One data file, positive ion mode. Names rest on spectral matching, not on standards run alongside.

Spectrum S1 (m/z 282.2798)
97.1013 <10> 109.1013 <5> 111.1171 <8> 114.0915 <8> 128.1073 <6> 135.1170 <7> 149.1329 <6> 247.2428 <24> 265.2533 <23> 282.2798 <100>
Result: FA 18:1 amide, C18H35NO, [M+H]+ (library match). (fatty acid amide). Elutes at 31.5 min.
Annotated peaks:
- m/z 97.1013 C7H13+
- m/z 109.1013 C8H13+
- m/z 111.1171 C8H15+
- m/z 114.0915 C6H12NO+
- m/z 128.1073 C7H14NO+
- m/z 135.1170 C10H15+
- m/z 149.1329 C11H17+
- m/z 247.2428 C18H31+
- m/z 265.2533 C18H33O+
- m/z 282.2798 precursor

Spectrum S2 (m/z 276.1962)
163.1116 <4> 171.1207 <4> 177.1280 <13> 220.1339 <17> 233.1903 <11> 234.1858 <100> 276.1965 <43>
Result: The ion is C17H26NO2+. Elutes at 31.2 min.
Annotated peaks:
- m/z 163.1116 C11H15O+
- m/z 177.1280 C12H17O+
- m/z 220.1339 C13H18NO2+
- m/z 233.1903 C16H25O+
- m/z 234.1858 C15H24NO+
- m/z 276.1965 precursor

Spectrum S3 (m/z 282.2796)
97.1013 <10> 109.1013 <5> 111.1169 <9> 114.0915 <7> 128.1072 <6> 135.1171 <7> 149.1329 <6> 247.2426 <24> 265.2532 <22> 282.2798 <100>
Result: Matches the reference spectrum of FA 18:1 amide: C18H35NO, ion [M+H]+. Compound class: fatty acid amide. Elutes at 30.7 min.
Annotated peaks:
- m/z 97.1013 C7H13+
- m/z 109.1013 C8H13+
- m/z 111.1169 C8H15+
- m/z 114.0915 C6H12NO+
- m/z 128.1072 C7H14NO+
- m/z 135.1171 C10H15+
- m/z 149.1329 C11H17+
- m/z 247.2426 C18H31+
- m/z 265.2532 C18H33O+
- m/z 282.2798 precursor

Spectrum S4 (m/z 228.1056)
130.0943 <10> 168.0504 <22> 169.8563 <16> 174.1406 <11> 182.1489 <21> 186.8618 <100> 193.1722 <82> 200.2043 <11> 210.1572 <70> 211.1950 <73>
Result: Not annotated. Elutes at 32.9 min.

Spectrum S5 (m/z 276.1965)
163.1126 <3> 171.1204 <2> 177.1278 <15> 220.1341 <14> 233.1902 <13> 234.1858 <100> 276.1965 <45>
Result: The ion is C17H26NO2+. Elutes at 33.0 min.
Annotated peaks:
- m/z 177.1278 C12H17O+
- m/z 220.1341 C13H18NO2+
- m/z 233.1902 C16H25O+
- m/z 234.1858 C15H24NO+
- m/z 276.1965 precursor

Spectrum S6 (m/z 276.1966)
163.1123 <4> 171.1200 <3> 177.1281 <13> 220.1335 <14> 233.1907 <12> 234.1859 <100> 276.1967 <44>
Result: The ion is C17H26NO2+. Elutes at 32.1 min.
Annotated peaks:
- m/z 163.1123 C11H15O+
- m/z 177.1281 C12H17O+
- m/z 220.1335 C13H18NO2+
- m/z 233.1907 C16H25O+
- m/z 234.1859 C15H24NO+
- m/z 276.1967 precursor

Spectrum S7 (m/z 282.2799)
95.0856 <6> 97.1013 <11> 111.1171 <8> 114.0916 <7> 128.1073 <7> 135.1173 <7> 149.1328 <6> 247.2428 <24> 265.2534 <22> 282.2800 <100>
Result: FA 18:1 amide, C18H35NO, [M+H]+ (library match). The chain is known only by its carbons and double bonds. Belongs to fatty acid amide. Elutes at 31.8 min.
Annotated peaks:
- m/z 95.0856 C7H11+
- m/z 97.1013 C7H13+
- m/z 111.1171 C8H15+
- m/z 114.0916 C6H12NO+
- m/z 128.1073 C7H14NO+
- m/z 135.1173 C10H15+
- m/z 149.1328 C11H17+
- m/z 247.2428 C18H31+
- m/z 265.2534 C18H33O+
- m/z 282.2800 precursor

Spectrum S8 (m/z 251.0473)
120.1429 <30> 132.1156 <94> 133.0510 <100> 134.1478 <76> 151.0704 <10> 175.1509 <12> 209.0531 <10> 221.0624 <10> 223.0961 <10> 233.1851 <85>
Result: No annotation. Elutes at 33.2 min.

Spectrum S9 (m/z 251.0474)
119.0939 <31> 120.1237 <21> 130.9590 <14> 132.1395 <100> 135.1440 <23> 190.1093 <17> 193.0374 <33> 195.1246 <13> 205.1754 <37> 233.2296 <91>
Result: Unknown. Elutes at 33.6 min.

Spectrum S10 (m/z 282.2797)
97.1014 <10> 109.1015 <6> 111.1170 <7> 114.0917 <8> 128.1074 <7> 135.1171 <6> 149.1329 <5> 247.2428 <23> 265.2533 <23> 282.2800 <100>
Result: FA 18:1 amide, C18H35NO, [M+H]+ (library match). Belongs to fatty acid amide. Elutes at 32.9 min.
Annotated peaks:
- m/z 97.1014 C7H13+
- m/z 109.1015 C8H13+
- m/z 111.1170 C8H15+
- m/z 114.0917 C6H12NO+
- m/z 128.1074 C7H14NO+
- m/z 135.1171 C10H15+
- m/z 149.1329 C11H17+
- m/z 247.2428 C18H31+
- m/z 265.2533 C18H33O+
- m/z 282.2800 precursor

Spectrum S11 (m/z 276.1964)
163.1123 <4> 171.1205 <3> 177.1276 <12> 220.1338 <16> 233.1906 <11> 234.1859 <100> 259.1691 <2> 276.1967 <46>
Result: The ion is C17H26NO2+. Elutes at 32.8 min.
Annotated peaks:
- m/z 177.1276 C12H17O+
- m/z 220.1338 C13H18NO2+
- m/z 233.1906 C16H25O+
- m/z 234.1859 C15H24NO+
- m/z 276.1967 precursor

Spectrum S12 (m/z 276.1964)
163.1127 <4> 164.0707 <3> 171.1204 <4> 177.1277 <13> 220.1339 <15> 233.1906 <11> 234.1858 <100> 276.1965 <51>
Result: The ion is C17H26NO2+. Elutes at 31.7 min.
Annotated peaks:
- m/z 163.1127 C11H15O+
- m/z 177.1277 C12H17O+
- m/z 220.1339 C13H18NO2+
- m/z 233.1906 C16H25O+
- m/z 234.1858 C15H24NO+
- m/z 276.1965 precursor

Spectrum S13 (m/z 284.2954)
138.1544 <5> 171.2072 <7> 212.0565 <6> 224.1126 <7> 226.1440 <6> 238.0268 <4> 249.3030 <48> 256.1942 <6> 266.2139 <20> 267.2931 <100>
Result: The ion is C18H38NO+. Elutes at 33.2 min.

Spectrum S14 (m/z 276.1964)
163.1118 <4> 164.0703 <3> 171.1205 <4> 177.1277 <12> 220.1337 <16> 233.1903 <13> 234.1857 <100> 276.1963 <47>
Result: The ion is C17H26NO2+. Elutes at 31.6 min.
Annotated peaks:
- m/z 177.1277 C12H17O+
- m/z 220.1337 C13H18NO2+
- m/z 233.1903 C16H25O+
- m/z 234.1857 C15H24NO+
- m/z 276.1963 precursor

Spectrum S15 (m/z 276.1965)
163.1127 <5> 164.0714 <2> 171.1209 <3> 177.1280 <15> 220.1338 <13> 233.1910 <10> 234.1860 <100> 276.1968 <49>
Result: The ion is C17H26NO2+. Elutes at 32.4 min.
Annotated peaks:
- m/z 163.1127 C11H15O+
- m/z 177.1280 C12H17O+
- m/z 220.1338 C13H18NO2+
- m/z 233.1910 C16H25O+
- m/z 234.1860 C15H24NO+
- m/z 276.1968 precursor

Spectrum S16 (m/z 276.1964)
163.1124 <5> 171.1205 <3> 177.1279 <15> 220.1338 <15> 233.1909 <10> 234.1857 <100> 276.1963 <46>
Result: The ion is C17H26NO2+. Elutes at 32.6 min.
Annotated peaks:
- m/z 163.1124 C11H15O+
- m/z 177.1279 C12H17O+
- m/z 220.1338 C13H18NO2+
- m/z 233.1909 C16H25O+
- m/z 234.1857 C15H24NO+
- m/z 276.1963 precursor

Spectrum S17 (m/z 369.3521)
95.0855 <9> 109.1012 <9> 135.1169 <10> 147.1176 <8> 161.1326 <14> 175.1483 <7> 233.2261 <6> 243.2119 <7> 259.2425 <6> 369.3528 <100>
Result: The ion is C27H45+. Elutes at 33.3 min.
Annotated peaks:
- m/z 95.0855 C7H11+
- m/z 109.1012 C8H13+
- m/z 135.1169 C10H15+
- m/z 147.1176 C11H15+
- m/z 161.1326 C12H17+
- m/z 175.1483 C13H19+
- m/z 233.2261 C17H29+
- m/z 243.2119 C18H27+
- m/z 259.2425 C19H31+
- m/z 369.3528 precursor
Candidates, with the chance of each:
- Cholesterol, CC(C)CCCC(C)C1CCC2C3CC=C4CC(O)CCC4(C)C3CCC12C as [M+H-H2O]+: 0.20
- 5beta-cholestane-3alpha,7alpha-diol, CC(C)CCCC(C)C1CCC2C3C(O)CC4CC(O)CCC4(C)C3CCC12C as [M+H-2H2O]+: 0.05
- 9,10-seco-5,7,10(19)-cholestatriene, C=C1CCCCC1=CC=C1CCCC2(C)C1CCC2C(C)CCCC(C)C as [M+H]+: 0.04
- 5-beta-cholestan-3-beta,6-beta-diol, CC(C)CCCC(C)C1CCC2C3CC(O)C4CC(O)CCC4(C)C3CCC12C as [M+H-2H2O]+: 0.04
- CC(C)CCCC(C)C1CCC2C3CCC4CC(O)CC(O)C4(C)C3CCC12C as [M+H-2H2O]+: 0.04
- something else: 0.63

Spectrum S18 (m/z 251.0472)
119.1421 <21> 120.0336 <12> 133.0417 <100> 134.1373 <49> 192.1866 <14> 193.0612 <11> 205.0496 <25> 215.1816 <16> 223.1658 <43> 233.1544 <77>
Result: No annotation. Elutes at 30.9 min.

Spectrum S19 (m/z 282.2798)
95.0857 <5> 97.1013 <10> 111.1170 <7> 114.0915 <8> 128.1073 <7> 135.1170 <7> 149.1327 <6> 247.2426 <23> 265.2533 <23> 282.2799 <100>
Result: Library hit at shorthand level: FA 18:1 amide | C18H35NO | [M+H]+. (fatty acid amide). Elutes at 32.2 min.
Annotated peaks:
- m/z 95.0857 C7H11+
- m/z 97.1013 C7H13+
- m/z 111.1170 C8H15+
- m/z 114.0915 C6H12NO+
- m/z 128.1073 C7H14NO+
- m/z 135.1170 C10H15+
- m/z 149.1327 C11H17+
- m/z 247.2426 C18H31+
- m/z 265.2533 C18H33O+
- m/z 282.2799 precursor

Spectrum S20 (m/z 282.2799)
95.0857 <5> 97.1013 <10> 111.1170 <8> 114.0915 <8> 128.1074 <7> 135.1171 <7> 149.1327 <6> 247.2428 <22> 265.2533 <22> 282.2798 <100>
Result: C18H35NO, seen as [M+H]+: FA 18:1 amide. Double-bond position and branching are not determined. (fatty acid amide). Elutes at 33.4 min.
Annotated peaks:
- m/z 95.0857 C7H11+
- m/z 97.1013 C7H13+
- m/z 111.1170 C8H15+
- m/z 114.0915 C6H12NO+
- m/z 128.1074 C7H14NO+
- m/z 135.1171 C10H15+
- m/z 149.1327 C11H17+
- m/z 247.2428 C18H31+
- m/z 265.2533 C18H33O+
- m/z 282.2798 precursor

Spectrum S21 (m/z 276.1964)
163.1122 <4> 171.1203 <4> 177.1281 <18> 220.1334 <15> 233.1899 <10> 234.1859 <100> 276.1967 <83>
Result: The ion is C17H26NO2+. Elutes at 30.7 min.
Annotated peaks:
- m/z 177.1281 C12H17O+
- m/z 220.1334 C13H18NO2+
- m/z 233.1899 C16H25O+
- m/z 234.1859 C15H24NO+
- m/z 276.1967 precursor

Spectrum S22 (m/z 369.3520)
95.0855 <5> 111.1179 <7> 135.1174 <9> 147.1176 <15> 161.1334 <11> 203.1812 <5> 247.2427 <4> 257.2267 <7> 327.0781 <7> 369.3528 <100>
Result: The ion is C27H45+. Elutes at 31.2 min.
Annotated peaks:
- m/z 95.0855 C7H11+
- m/z 111.1179 C8H15+
- m/z 135.1174 C10H15+
- m/z 147.1176 C11H15+
- m/z 161.1334 C12H17+
- m/z 247.2427 C18H31+
- m/z 257.2267 C19H29+
- m/z 369.3528 precursor

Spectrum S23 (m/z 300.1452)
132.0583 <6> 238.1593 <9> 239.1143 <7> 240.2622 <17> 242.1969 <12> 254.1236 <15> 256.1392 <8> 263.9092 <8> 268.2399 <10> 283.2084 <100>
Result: Unassigned. Elutes at 31.2 min.

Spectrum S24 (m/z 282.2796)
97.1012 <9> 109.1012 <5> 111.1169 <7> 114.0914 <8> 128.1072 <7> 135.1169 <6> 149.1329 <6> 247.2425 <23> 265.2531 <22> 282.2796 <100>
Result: [M+H]+ of FA 18:1 amide, C18H35NO; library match, given at the level the spectrum supports. Compound class: fatty acid amide. Elutes at 33.6 min.
Annotated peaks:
- m/z 97.1012 C7H13+
- m/z 109.1012 C8H13+
- m/z 111.1169 C8H15+
- m/z 114.0914 C6H12NO+
- m/z 128.1072 C7H14NO+
- m/z 135.1169 C10H15+
- m/z 149.1329 C11H17+
- m/z 247.2425 C18H31+
- m/z 265.2531 C18H33O+
- m/z 282.2796 precursor

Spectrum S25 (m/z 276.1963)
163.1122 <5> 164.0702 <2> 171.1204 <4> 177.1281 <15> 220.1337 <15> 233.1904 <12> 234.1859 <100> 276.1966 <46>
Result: The ion is C17H26NO2+. Elutes at 31.4 min.
Annotated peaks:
- m/z 163.1122 C11H15O+
- m/z 177.1281 C12H17O+
- m/z 220.1337 C13H18NO2+
- m/z 233.1904 C16H25O+
- m/z 234.1859 C15H24NO+
- m/z 276.1966 precursor

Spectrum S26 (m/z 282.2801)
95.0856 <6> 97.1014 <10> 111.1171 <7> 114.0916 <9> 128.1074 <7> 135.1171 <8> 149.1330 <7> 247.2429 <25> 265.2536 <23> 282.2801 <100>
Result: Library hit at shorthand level: FA 18:1 amide | C18H35NO | [M+H]+. (fatty acid amide). Elutes at 32.0 min.
Annotated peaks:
- m/z 95.0856 C7H11+
- m/z 97.1014 C7H13+
- m/z 111.1171 C8H15+
- m/z 114.0916 C6H12NO+
- m/z 128.1074 C7H14NO+
- m/z 135.1171 C10H15+
- m/z 149.1330 C11H17+
- m/z 247.2429 C18H31+
- m/z 265.2536 C18H33O+
- m/z 282.2801 precursor

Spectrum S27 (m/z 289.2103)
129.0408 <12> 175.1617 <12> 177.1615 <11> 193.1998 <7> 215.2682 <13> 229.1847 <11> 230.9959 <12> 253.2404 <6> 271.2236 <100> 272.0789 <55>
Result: No confident match or formula. Elutes at 30.7 min.

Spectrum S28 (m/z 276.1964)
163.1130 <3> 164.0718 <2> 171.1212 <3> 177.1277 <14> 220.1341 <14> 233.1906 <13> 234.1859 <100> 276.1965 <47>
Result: The ion is C17H26NO2+. Elutes at 32.3 min.
Annotated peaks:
- m/z 177.1277 C12H17O+
- m/z 220.1341 C13H18NO2+
- m/z 233.1906 C16H25O+
- m/z 234.1859 C15H24NO+
- m/z 276.1965 precursor

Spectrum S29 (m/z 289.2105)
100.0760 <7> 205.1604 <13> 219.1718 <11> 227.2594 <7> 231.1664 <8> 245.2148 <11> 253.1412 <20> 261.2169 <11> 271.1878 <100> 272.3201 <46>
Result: No annotation. Elutes at 33.2 min.

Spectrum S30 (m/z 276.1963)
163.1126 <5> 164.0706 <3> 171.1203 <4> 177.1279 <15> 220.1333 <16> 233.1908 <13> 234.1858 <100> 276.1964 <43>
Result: The ion is C17H26NO2+. Elutes at 33.3 min.
Annotated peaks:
- m/z 163.1126 C11H15O+
- m/z 177.1279 C12H17O+
- m/z 220.1333 C13H18NO2+
- m/z 233.1908 C16H25O+
- m/z 234.1858 C15H24NO+
- m/z 276.1964 precursor

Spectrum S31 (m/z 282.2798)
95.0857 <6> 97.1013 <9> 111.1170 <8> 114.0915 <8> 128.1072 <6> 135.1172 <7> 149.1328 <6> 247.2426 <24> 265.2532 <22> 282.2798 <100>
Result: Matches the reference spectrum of FA 18:1 amide: C18H35NO, ion [M+H]+. Belongs to fatty acid amide. Elutes at 33.1 min.
Annotated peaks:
- m/z 95.0857 C7H11+
- m/z 97.1013 C7H13+
- m/z 111.1170 C8H15+
- m/z 114.0915 C6H12NO+
- m/z 128.1072 C7H14NO+
- m/z 135.1172 C10H15+
- m/z 149.1328 C11H17+
- m/z 247.2426 C18H31+
- m/z 265.2532 C18H33O+
- m/z 282.2798 precursor

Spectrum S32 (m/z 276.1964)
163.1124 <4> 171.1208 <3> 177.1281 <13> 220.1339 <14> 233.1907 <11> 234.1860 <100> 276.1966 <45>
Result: The ion is C17H26NO2+. Elutes at 31.9 min.
Annotated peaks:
- m/z 177.1281 C12H17O+
- m/z 220.1339 C13H18NO2+
- m/z 233.1907 C16H25O+
- m/z 234.1860 C15H24NO+
- m/z 276.1966 precursor

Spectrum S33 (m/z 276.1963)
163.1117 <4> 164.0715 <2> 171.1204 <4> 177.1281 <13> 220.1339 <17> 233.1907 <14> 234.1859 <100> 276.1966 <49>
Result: The ion is C17H26NO2+. Elutes at 33.2 min.
Annotated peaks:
- m/z 163.1117 C11H15O+
- m/z 177.1281 C12H17O+
- m/z 220.1339 C13H18NO2+
- m/z 233.1907 C16H25O+
- m/z 234.1859 C15H24NO+
- m/z 276.1966 precursor

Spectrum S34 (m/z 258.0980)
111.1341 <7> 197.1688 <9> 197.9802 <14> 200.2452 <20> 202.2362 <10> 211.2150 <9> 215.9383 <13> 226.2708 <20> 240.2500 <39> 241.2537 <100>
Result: Not annotated. Elutes at 30.6 min.

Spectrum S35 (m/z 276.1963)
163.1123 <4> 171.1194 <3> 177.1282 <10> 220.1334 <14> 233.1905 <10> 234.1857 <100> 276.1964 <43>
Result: The ion is C17H26NO2+. Elutes at 31.0 min.
Annotated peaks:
- m/z 177.1282 C12H17O+
- m/z 220.1334 C13H18NO2+
- m/z 233.1905 C16H25O+
- m/z 234.1857 C15H24NO+
- m/z 276.1964 precursor

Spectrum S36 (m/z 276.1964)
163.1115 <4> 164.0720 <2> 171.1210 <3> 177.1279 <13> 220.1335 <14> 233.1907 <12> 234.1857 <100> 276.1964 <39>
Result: The ion is C17H26NO2+. Elutes at 30.8 min.
Annotated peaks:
- m/z 177.1279 C12H17O+
- m/z 220.1335 C13H18NO2+
- m/z 233.1907 C16H25O+
- m/z 234.1857 C15H24NO+
- m/z 276.1964 precursor

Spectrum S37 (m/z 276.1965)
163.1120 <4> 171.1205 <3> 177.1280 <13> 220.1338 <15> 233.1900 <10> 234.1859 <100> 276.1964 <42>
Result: The ion is C17H26NO2+. Elutes at 33.5 min.
Annotated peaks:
- m/z 177.1280 C12H17O+
- m/z 220.1338 C13H18NO2+
- m/z 233.1900 C16H25O+
- m/z 234.1859 C15H24NO+
- m/z 276.1964 precursor

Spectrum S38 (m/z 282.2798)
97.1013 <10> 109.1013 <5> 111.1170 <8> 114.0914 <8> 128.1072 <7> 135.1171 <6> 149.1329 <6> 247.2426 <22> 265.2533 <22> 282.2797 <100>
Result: C18H35NO, seen as [M+H]+: FA 18:1 amide. The chain is known only by its carbons and double bonds. (fatty acid amide). Elutes at 31.3 min.
Annotated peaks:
- m/z 97.1013 C7H13+
- m/z 109.1013 C8H13+
- m/z 111.1170 C8H15+
- m/z 114.0914 C6H12NO+
- m/z 128.1072 C7H14NO+
- m/z 135.1171 C10H15+
- m/z 149.1329 C11H17+
- m/z 247.2426 C18H31+
- m/z 265.2533 C18H33O+
- m/z 282.2797 precursor

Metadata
Sample origin: Homo sapiens
Mass spectrometer: LTQ Orbitrap Velos
Preparation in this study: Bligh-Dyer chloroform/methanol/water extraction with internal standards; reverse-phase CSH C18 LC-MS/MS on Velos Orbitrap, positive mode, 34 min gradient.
Treatment: mock infection
Material: cells
Strain: HEK293T-ACE2
Dataset: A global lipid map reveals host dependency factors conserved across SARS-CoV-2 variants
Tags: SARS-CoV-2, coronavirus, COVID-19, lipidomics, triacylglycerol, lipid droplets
